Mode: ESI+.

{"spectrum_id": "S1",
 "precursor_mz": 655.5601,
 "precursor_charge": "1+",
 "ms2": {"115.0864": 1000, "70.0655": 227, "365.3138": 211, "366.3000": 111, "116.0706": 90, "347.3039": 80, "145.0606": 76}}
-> Likely formula C38H74N2O6 ([M+H]+, ion C38H75N2O6+). Retention 26.1 min.
Candidates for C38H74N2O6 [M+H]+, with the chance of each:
0.09 CC(C)CCCCCCCCCCCC(CC(=O)NC(CCCN)C(=O)O)OC(=O)CC(O)CCCCCCCCCCC(C)C (in silico)
0.07 CC(C)CCCCCCCCCCCC(O)CC(=O)NC(CCCN)C(=O)OC(CCCCCCCCCCC(C)C)CC(=O)O (in silico)
0.84 other
Annotated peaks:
70.0655 C4H8N+
115.0864 C5H11N2O+
116.0706 C5H10NO2+
145.0606 C5H9N2O3+
347.3039 C22H39N2O+
365.3138 C22H41N2O2+
366.3000 C22H40NO3+

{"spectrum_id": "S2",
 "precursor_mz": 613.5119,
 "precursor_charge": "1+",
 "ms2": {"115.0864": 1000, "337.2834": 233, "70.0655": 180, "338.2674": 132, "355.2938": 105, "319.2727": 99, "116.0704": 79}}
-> Likely formula C35H68N2O6 ([M+H]+, ion C35H69N2O6+). Retention 26.0 min.
Candidates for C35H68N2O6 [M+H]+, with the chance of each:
0.13 CC(C)CCCCCCCCCC(O)CC(=O)OC(CCCCCCCCCC(C)C)CC(=O)NC(CCCN)C(=O)O (in silico)
0.87 other
Annotated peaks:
70.0655 C4H8N+
115.0864 C5H11N2O+
116.0704 C5H10NO2+
319.2727 C20H35N2O+
337.2834 C20H37N2O2+
338.2674 C20H36NO3+
355.2938 C20H39N2O3+

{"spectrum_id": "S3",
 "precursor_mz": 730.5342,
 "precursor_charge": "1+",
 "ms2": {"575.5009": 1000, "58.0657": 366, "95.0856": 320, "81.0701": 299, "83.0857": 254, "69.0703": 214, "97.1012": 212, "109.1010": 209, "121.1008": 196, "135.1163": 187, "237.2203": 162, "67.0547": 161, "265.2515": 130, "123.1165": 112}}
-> Likely formula C40H76NO8P ([M+H]+, ion C40H77NO8P+). Likely class: Glycerophospholipids. Retention 26.0 min.
Candidates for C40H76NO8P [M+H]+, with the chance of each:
0.17 PE-NMe(18:1(11Z)/16:1(9Z)), CCCCCCC=CCCCCCCCCCC(=O)OCC(COP(=O)(O)OCCNC)OC(=O)CCCCCCCC=CCCCCCC
0.15 PE-NMe(16:1(9Z)/18:1(9Z)), CCCCCCC=CCCCCCCCC(=O)OCC(COP(=O)(O)OCCNC)OC(=O)CCCCCCCC=CCCCCCCCC
0.68 other
Annotated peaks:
58.0657 C3H8N+
67.0547 C5H7+
69.0703 C5H9+
81.0701 C6H9+
83.0857 C6H11+
95.0856 C7H11+
97.1012 C7H13+
109.1010 C8H13+
121.1008 C9H13+
123.1165 C9H15+
135.1163 C10H15+
237.2203 C16H29O+
265.2515 C18H33O+
575.5009 C37H67O4+

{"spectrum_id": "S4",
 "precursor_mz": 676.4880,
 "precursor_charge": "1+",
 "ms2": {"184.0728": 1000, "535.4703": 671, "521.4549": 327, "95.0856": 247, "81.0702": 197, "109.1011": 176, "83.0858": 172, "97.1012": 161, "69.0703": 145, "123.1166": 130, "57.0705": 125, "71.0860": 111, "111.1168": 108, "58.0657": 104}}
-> The ion is C36H71NO8P+. Retention 26.1 min.
Annotated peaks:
57.0705 C4H9+
58.0657 C3H8N+
69.0703 C5H9+
71.0860 C5H11+
81.0702 C6H9+
83.0858 C6H11+
95.0856 C7H11+
97.1012 C7H13+
109.1011 C8H13+
111.1168 C8H15+
123.1166 C9H15+
184.0728 C5H15NO4P+
521.4549 C33H61O4+
535.4703 C34H63O4+

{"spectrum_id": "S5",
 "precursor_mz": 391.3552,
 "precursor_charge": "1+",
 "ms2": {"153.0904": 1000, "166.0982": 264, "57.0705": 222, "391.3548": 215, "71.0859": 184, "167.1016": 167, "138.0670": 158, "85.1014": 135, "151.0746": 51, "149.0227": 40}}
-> Best ion formula, uncertain: C26H47O2+. Retention 26.1 min.
Annotated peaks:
57.0705 C4H9+
71.0859 C5H11+
85.1014 C6H13+
138.0670 C8H10O2+•
151.0746 C9H11O2+
153.0904 C9H13O2+
166.0982 C10H14O2+•
391.3548 C26H47O2+ (precursor)

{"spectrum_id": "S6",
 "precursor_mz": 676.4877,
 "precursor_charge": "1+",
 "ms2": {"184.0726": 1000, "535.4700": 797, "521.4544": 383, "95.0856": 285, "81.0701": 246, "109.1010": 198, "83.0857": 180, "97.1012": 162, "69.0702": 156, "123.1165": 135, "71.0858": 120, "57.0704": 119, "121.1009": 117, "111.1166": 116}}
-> The ion is C36H71NO8P+. Likely class: Glycerophospholipids. Retention 26.0 min.
Annotated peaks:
57.0704 C4H9+
69.0702 C5H9+
71.0858 C5H11+
81.0701 C6H9+
83.0857 C6H11+
95.0856 C7H11+
97.1012 C7H13+
109.1010 C8H13+
111.1166 C8H15+
121.1009 C9H13+
123.1165 C9H15+
184.0726 C5H15NO4P+
521.4544 C33H61O4+
535.4700 C34H63O4+

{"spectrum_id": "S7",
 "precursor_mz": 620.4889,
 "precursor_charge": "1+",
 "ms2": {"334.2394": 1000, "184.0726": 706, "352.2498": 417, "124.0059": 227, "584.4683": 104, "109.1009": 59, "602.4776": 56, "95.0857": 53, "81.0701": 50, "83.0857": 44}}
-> Best formula C34H69NO6S as [M+H]+; not identified further. Retention 26.0 min.
Annotated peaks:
81.0701 C6H9+
83.0857 C6H11+
95.0857 C7H11+
109.1009 C8H13+
124.0059 C2H6NO3S+
184.0726 C9H12O4+•
334.2394 C17H36NO3S+
352.2498 C17H38NO4S+
584.4683 C34H66NO4S+ (2 H2O lost)
602.4776 C34H68NO5S+ (H2O lost)

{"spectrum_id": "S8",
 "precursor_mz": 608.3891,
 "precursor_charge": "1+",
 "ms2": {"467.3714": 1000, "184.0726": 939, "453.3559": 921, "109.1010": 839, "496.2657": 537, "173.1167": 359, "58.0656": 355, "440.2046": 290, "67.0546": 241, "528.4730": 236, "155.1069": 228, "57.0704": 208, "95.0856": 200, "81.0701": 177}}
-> The ion is C30H59NO9P+. Likely class: Glycerophospholipids. Retention 26.0 min.
Annotated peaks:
57.0704 C4H9+
58.0656 C3H8N+
67.0546 C5H7+
81.0701 C6H9+
95.0856 C7H11+
109.1010 C8H13+
155.1069 C9H15O2+
173.1167 C9H17O3+
184.0726 C5H15NO4P+
440.2046 C18H35NO9P+
453.3559 C27H49O5+
467.3714 C28H51O5+
496.2657 C22H43NO9P+

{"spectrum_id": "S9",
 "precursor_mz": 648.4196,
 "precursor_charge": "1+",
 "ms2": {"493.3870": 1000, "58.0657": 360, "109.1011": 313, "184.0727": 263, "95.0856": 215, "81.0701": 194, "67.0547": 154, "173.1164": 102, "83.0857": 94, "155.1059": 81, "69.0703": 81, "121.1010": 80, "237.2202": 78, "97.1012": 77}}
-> Likely formula C33H62NO9P ([M+H]+, ion C33H63NO9P+). Retention 26.1 min.
Candidates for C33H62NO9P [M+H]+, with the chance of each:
0.15 CCCCCCCCC=CCCCCCCCC(=O)OCC(COP(=O)(O)OCCNC)OC(=O)CCCCCCCC=O (in silico)
0.85 other
Annotated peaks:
58.0657 C3H8N+
67.0547 C5H7+
69.0703 C5H9+
81.0701 C6H9+
83.0857 C6H11+
95.0856 C7H11+
97.1012 C7H13+
109.1011 C8H13+
121.1010 C9H13+
155.1059 C9H15O2+
173.1164 C9H17O3+
184.0727 C5H15NO4P+
237.2202 C16H29O+
493.3870 C30H53O5+

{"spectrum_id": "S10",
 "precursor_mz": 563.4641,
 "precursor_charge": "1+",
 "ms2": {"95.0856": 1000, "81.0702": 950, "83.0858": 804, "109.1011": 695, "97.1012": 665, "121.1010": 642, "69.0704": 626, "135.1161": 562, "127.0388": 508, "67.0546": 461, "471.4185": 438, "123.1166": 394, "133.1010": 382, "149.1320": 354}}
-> Best ion formula, uncertain: C35H63O5+. Retention 26.0 min.
Annotated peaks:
67.0546 C5H7+
69.0704 C5H9+
81.0702 C6H9+
83.0858 C6H11+
95.0856 C7H11+
97.1012 C7H13+
109.1011 C8H13+
121.1010 C9H13+
123.1166 C9H15+
127.0388 C6H7O3+
133.1010 C10H13+
135.1161 C10H15+
149.1320 C11H17+
471.4185 C32H55O2+ (C3H8O3 lost)

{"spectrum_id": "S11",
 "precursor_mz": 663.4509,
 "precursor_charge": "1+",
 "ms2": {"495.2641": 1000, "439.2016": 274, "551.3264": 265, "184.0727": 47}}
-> C42H63O4P, seen as [M+H]+. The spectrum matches Tris(2,4-di-tert-butylphenyl)phosphate, P(=O)(Oc1ccc(C(C)(C)C)cc1C(C)(C)C)(Oc1ccc(C(C)(C)C)cc1C(C)(C)C)Oc1ccc(C(C)(C)C)cc1C(C)(C)C (MSI level 2). Retention 26.1 min.
Annotated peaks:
439.2016 C26H32O4P+
495.2641 C30H40O4P+
551.3264 C34H48O4P+

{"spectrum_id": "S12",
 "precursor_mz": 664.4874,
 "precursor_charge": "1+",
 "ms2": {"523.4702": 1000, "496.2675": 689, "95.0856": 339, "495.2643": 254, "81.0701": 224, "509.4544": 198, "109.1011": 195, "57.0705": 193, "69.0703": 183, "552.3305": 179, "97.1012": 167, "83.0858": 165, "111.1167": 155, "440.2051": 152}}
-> phosphatidylethanolamine; PE 30:0; C35H70NO8P; [M+H]+. Retention 26.2 min.
Annotated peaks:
57.0705 C4H9+
69.0703 C5H9+
81.0701 C6H9+
83.0858 C6H11+
95.0856 C7H11+
97.1012 C7H13+
109.1011 C8H13+
111.1167 C8H15+
509.4544 C32H61O4+
523.4702 C33H63O4+

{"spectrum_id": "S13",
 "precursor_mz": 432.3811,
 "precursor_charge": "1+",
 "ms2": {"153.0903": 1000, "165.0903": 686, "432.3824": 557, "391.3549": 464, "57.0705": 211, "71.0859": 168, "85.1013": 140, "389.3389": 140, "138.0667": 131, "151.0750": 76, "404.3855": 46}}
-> Best ion formula, uncertain: C28H50NO2+. Retention 26.0 min.
Annotated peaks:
57.0705 C4H9+
71.0859 C5H11+
85.1013 C6H13+
138.0667 C8H10O2+•
151.0750 C9H11O2+
153.0903 C9H13O2+
165.0903 C10H13O2+
389.3389 C26H45O2+ (C2H5N lost)
391.3549 C26H47O2+ (C2H3N lost)
432.3824 C28H50NO2+ (precursor)

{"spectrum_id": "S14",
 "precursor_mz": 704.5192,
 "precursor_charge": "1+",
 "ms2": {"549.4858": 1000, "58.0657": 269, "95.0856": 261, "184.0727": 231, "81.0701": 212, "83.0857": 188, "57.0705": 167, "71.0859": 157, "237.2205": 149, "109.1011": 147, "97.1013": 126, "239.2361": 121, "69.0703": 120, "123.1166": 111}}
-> Likely formula C38H74NO8P ([M+H]+, ion C38H75NO8P+). Likely class: Glycerophospholipids. Retention 26.1 min.
Candidates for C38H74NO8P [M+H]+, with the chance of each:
0.45 CCCCCCC=CCCCCCCCC(=O)OC(COC(=O)CCCCCCCCCCCCCCC)COP(=O)(O)OCCNC
0.03 CCCCC=CCCCCCCCC(=O)OC(COC(=O)CCCCCCCCCCCCCCCCC)COP(=O)(O)OCCNC
0.52 other
Annotated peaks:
57.0705 C4H9+
58.0657 C3H8N+
69.0703 C5H9+
71.0859 C5H11+
81.0701 C6H9+
83.0857 C6H11+
95.0856 C7H11+
97.1013 C7H13+
109.1011 C8H13+
123.1166 C9H15+
184.0727 C5H15NO4P+
237.2205 C16H29O+
239.2361 C16H31O+
549.4858 C35H65O4+

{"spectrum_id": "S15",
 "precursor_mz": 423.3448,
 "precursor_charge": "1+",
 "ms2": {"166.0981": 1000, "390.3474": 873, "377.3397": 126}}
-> Best ion formula, uncertain: C26H47O4+. Retention 26.0 min.
Annotated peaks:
166.0981 C10H14O2+•
377.3397 C25H45O2+ (CH2O2 lost)

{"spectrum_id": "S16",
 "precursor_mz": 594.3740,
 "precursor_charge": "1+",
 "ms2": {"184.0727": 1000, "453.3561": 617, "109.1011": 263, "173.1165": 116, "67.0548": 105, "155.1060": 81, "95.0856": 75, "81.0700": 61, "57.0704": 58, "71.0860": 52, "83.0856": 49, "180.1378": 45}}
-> The ion is C29H57NO9P+. Retention 26.1 min.
Annotated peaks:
57.0704 C4H9+
67.0548 C5H7+
71.0860 C5H11+
81.0700 C6H9+
83.0856 C6H11+
95.0856 C7H11+
109.1011 C8H13+
155.1060 C9H15O2+
173.1165 C9H17O3+
180.1378 C11H18NO+
184.0727 C5H15NO4P+
453.3561 C27H49O5+

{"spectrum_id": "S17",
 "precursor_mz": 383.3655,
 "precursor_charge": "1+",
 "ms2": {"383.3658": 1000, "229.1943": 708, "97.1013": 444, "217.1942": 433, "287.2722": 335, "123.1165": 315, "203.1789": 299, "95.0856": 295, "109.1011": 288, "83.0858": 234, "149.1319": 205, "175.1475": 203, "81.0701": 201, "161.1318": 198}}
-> The ion is C28H47+. Retention 26.1 min.
Annotated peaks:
81.0701 C6H9+
83.0858 C6H11+
95.0856 C7H11+
97.1013 C7H13+
109.1011 C8H13+
123.1165 C9H15+
149.1319 C11H17+
161.1318 C12H17+
175.1475 C13H19+
203.1789 C15H23+
217.1942 C16H25+
229.1943 C17H25+
287.2722 C21H35+ (C7H12 lost)
383.3658 C28H47+ (precursor)

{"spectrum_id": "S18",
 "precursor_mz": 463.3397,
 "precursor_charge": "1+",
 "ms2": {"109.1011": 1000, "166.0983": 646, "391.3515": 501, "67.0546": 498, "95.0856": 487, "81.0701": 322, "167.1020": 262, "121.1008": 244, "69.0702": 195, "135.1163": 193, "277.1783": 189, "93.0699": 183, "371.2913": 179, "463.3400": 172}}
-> The ion is C28H47O5+. Retention 26.1 min.
Annotated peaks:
67.0546 C5H7+
69.0702 C5H9+
81.0701 C6H9+
93.0699 C7H9+
95.0856 C7H11+
109.1011 C8H13+
121.1008 C9H13+
135.1163 C10H15+
166.0983 C10H14O2+•
277.1783 C17H25O3+
463.3400 C28H47O5+ (precursor)

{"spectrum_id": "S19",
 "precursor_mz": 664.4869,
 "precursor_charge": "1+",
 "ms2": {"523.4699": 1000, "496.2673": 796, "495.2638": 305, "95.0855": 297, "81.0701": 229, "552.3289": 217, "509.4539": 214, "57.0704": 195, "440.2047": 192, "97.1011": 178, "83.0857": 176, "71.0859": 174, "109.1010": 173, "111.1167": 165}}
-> Level 3: PE 30:0 | C35H70NO8P | [M+H]+. Retention 26.0 min.
Annotated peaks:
57.0704 C4H9+
71.0859 C5H11+
81.0701 C6H9+
83.0857 C6H11+
95.0855 C7H11+
97.1011 C7H13+
109.1010 C8H13+
111.1167 C8H15+
509.4539 C32H61O4+
523.4699 C33H63O4+

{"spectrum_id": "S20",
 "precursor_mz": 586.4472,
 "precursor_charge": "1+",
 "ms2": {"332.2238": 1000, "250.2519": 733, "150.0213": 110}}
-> The ion is C33H64NO5S+. Retention 26.0 min.
Candidates, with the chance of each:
0.17 CC(C)CCCCCCCCCC=CC(O)C(CS(=O)(=O)O)NC(=O)C(O)CCCCCCCCCCCC(C)C as [M+H-H2O]+ (in silico)
0.06 CCCCCCC=CCCCCCCCC(=O)NC(CS(=O)(=O)O)C(O)C=CCCCCCCCCCCCC as [M+H]+
0.77 other
Annotated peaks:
150.0213 C4H8NO3S+
250.2519 C17H32N+
332.2238 C17H34NO3S+

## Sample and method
Sample origin: Olleya algicola
MS platform: Q Exactive Plus
Preparation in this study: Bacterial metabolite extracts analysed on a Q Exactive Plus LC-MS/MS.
Run details: setting: Wadden Sea isolate; material: bacterial metabolite extract
Title: microbeMASST submission MPI Bremen
